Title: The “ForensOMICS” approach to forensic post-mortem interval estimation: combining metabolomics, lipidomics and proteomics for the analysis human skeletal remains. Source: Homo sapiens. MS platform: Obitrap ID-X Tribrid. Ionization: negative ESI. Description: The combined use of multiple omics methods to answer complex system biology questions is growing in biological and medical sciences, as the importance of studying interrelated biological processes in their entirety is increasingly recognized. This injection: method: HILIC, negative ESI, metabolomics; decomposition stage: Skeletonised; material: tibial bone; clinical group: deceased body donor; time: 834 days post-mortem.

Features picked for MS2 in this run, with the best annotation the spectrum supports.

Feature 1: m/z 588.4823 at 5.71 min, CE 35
w [<10%] | 197.190 [C13H25O-]; 286.237 [C16H32NO3-]; 255.231 [C16H31O2-]; 298.237 [C17H32NO3-]; 267.232 [C17H31O2-]; 242.211; 268.227
m [10-50%] | 243.195 [C14H27O3-]
s [>50%] | 542.477 [C32H64NO5-]
Assignment: Composition C33H66NO7-; not identified further. (p = 1.00)

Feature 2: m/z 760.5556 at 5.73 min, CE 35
w [<10%] | 225.221 [C15H29O-]; 345.800; 504.516 [C34H66NO-]; 457.968; 378.235; 505.777; 330.083 [C13H16NO9-]; 568.274; 271.227; 229.922; 108.989; 102.086
m [10-50%] | 552.497 [C34H66NO4-]; 504.477 [C33H62NO2-]; 312.253 [C18H34NO3-]
s [>50%] | 714.550 [C40H76NO9-]
Assignment: Composition C41H78NO11-; not identified further. (p = 0.99)

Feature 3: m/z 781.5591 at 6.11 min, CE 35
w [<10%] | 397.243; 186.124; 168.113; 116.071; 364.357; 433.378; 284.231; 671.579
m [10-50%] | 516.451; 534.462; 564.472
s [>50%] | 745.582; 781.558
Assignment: No annotation.

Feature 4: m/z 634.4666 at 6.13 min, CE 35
w [<10%] | 481.403 [C33H53O2-]; 469.404; 634.466 [C37H64NO7- precursor]; 112.040
s [>50%] | 588.461 [C36H62NO5-]
Assignment: Composition C37H64NO7-; not identified further. (p = 0.98)

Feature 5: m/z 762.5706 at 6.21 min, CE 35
w [<10%] | 225.221 [C15H29O-]; 296.258 [C18H34NO2-]; 300.289; 271.226; 253.215; 239.236; 522.487; 536.503; 268.263
s [>50%] | 716.565 [C40H78NO9-]; 554.513 [C34H68NO4-]
Assignment: Composition C41H80NO11-; not identified further. Likely class: Sphingolipids. (p = 0.99)

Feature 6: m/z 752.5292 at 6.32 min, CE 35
w [<10%] | 178.071 [C6H12NO5-]; 483.418; 495.419; 545.455; 100.040
m [10-50%] | 752.530 [C42H74NO10- precursor]
s [>50%] | 706.523 [C41H72NO8-]
Assignment: Composition C42H74NO10-; not identified further. (p = 1.00)

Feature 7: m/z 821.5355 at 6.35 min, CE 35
w [<10%] | 484.832; 733.355; 186.060; 498.893; 252.260; 396.079; 105.873; 94.081
m [10-50%] | 785.614; 517.461; 560.481
s [>50%] | 112.985 [C2F3O2-]; 707.544
Assignment: Composition C44H76F3O10-; not identified further. This ion alone may not settle the call. (p = 0.93)

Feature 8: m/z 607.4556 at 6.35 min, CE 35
w [<10%] | 607.463; 543.439
m [10-50%] | 481.402 [C33H53O2-]; 469.403 [C32H53O2-]
s [>50%] | 561.450 [C35H61O5-]
Assignment: Composition C36H63O7-; not identified further. (p = 0.98)

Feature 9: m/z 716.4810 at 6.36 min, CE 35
w [<10%] | 304.924; 201.222 [C13H29O-]; 426.161; 561.935; 129.117; 273.340; 87.063
s [>50%] | 112.986 [C2H2NaO4-]
Assignment: Composition C38H67N3NaO8-; not identified further. This ion alone may not settle the call. (p = 0.97)

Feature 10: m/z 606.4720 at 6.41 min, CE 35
w [<10%] | 453.409; 440.396; 100.040; 158.974
m [10-50%] | 606.472 [C36H64NO6- precursor]; 481.403 [C33H53O2-]; 469.403 [C32H53O2-]
s [>50%] | 560.466 [C35H62NO4-]
Assignment: Composition C36H64NO6-; not identified further. (p = 0.98)

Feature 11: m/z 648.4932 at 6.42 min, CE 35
w [<10%] | 469.403; 560.466; 112.051
m [10-50%] | 648.493 [C37H66N3O6- precursor]; 481.403
s [>50%] | 602.488 [C36H64N3O4-]
Assignment: Composition C37H66N3O6-; not identified further. Likely class: Prenol lipids. (p = 0.99)

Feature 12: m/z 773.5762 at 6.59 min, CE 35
w [<10%] | 727.480; 463.287; 462.284; 534.461 [C30H65NO4P-]; 594.380; 158.974; 516.451; 375.237
m [10-50%] | 168.042 [C4H11NO4P-]; 595.383
s [>50%] | 713.557 [C40H78N2O6P-]
Assignment: C42H82N2O8P-; most likely C41H81N2O6P as [M+HCOO]-. No structure assigned. Likely class: Sphingolipids. (p = 0.97)

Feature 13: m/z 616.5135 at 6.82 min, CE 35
w [<10%] | 314.269 [C18H36NO3-]; 326.269 [C19H36NO3-]; 267.232 [C17H31O2-]; 255.232 [C16H31O2-]; 375.238; 253.216; 270.243; 462.285
m [10-50%] | 480.296; 570.346; 225.221 [C15H29O-]; 271.227 [C16H31O3-]
s [>50%] | 570.508 [C34H68NO5-]
Assignment: Composition C35H70NO7-; not identified further. (p = 0.99)

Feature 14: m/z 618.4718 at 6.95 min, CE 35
w [<10%] | 483.419 [C33H55O2-]; 536.446; 86.024; 572.351; 482.297; 554.456
m [10-50%] | 618.472 [C37H64NO6- precursor]
s [>50%] | 572.467 [C36H62NO4-]
Assignment: Composition C37H64NO6-; not identified further. (p = 0.96)

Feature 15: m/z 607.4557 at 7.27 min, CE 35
w [<10%] | 561.488; 195.138 [C12H19O2-]; 561.414 [C34H57O6-]; 293.174 [C17H25O4-]; 267.268 [C18H35O-]; 263.128 [C15H19O4-]; 206.057; 269.285; 125.060; 251.054; 234.052; 203.143; 281.247; 100.933; 84.009; 395.352; 158.975; 279.233; 269.174; 170.219
m [10-50%] | 223.133 [C13H19O3-]; 607.457 [C36H63O7- precursor]; 247.133 [C15H19O3-]; 291.122 [C16H19O5-]; 504.345; 219.138 [C14H19O2-]; 280.094
s [>50%] | 337.164 [C18H25O6-]
Assignment: Composition C36H63O7-; not identified further. (p = 0.95)

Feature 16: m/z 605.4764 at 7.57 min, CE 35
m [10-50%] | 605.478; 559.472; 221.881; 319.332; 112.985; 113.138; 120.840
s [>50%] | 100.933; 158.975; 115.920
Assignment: Unassigned.

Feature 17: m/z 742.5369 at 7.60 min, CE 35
w [<10%] | 467.865; 466.860; 333.800; 311.863; 542.677; 268.764; 147.132; 217.231
s [>50%] | 281.247 [C18H33O2-]; 742.537 [C41H77NO8P- precursor]
Assignment: C41H77NO8P-; most likely C41H78NO8P as [M-H]-. No structure assigned. (p = 0.95)

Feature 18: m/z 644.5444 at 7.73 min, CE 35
w [<10%] | 598.373; 304.912; 342.300 [C20H40NO3-]; 354.299 [C21H40NO3-]; 508.326; 174.955; 298.274 [C18H36NO2-]; 267.231; 580.531; 255.231; 200.072; 375.237; 340.284; 462.283; 178.006
m [10-50%] | 299.258 [C18H35O3-]; 253.252 [C17H33O-]
s [>50%] | 598.539 [C36H72NO5-]
Assignment: Composition C37H74NO7-; not identified further. (p = 0.99)

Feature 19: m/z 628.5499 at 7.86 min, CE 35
w [<10%] | 239.237 [C16H31O-]; 314.305; 310.274; 267.232; 285.242; 516.513
s [>50%] | 582.544 [C36H72NO4-]
Assignment: Composition C37H74NO6-; not identified further. Likely class: Sphingolipids. (p = 1.00)

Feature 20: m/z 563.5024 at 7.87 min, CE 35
m [10-50%] | 299.258 [C18H35O3-]
s [>50%] | 281.247 [C18H33O2-]; 563.502 [C36H67O4- precursor]
Assignment: Composition C36H67O4-; not identified further. (p = 1.00)

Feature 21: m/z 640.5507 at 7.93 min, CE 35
w [<10%] | 225.222 [C15H29O-]; 164.927; 279.267; 308.295; 172.052; 595.367; 159.813; 162.090
m [10-50%] | 356.279 [C20H38NO4-]
s [>50%] | 594.545 [C37H72NO4-]
Assignment: Ion formula probably C38H74NO6-. (p = 0.79)

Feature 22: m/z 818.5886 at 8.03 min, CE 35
w [<10%] | 758.487; 267.231 [C17H31O2-]; 545.392; 649.338; 277.918; 668.136; 699.579; 610.964; 239.304; 266.278; 189.792; 180.985; 177.839; 218.010
m [10-50%] | 255.231 [C16H31O2-]
s [>50%] | 758.567 [C42H81NO8P-]; 295.262 [C19H35O2-]
Assignment: phosphatidylcholine; PC 16:0_19:1; C43H84NO8P; [M+HCOO]-. Chain lengths come from the fragments; sn-positions and double-bond positions are open.
